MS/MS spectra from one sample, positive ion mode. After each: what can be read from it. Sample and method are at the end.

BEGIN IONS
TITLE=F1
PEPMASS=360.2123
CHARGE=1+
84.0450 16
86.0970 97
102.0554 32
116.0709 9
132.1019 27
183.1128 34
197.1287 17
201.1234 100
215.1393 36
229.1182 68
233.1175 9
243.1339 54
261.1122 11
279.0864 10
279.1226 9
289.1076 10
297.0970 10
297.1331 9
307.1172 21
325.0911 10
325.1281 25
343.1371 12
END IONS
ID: Likely formula C16H29N3O6 ([M+H]+, ion C16H30N3O6+). Eluted at 3.5 min.

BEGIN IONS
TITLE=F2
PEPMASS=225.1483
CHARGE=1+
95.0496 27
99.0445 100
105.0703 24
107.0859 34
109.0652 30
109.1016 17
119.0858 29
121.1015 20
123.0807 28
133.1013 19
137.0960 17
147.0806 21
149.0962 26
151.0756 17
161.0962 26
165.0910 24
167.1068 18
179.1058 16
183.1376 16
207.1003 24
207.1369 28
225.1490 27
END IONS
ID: Likely formula C13H20O3 ([M+H]+, ion C13H21O3+). Eluted at 3.7 min.

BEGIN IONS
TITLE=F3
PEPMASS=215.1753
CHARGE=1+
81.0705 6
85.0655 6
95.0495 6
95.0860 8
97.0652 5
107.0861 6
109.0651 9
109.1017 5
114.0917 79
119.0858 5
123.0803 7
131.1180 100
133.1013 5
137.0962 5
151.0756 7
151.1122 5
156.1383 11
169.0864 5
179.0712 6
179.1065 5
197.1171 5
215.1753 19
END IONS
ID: Likely formula C11H22N2O2 ([M+H]+, ion C11H23N2O2+). Eluted at 3.8 min.

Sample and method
Source given for the study: environmental samples
MS platform: Q Exactive
Study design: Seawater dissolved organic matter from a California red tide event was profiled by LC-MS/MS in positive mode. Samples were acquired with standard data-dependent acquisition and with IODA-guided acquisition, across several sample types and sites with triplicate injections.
Method: IODA acquisition, positive mode
Material: seawater dissolved organic matter
Title: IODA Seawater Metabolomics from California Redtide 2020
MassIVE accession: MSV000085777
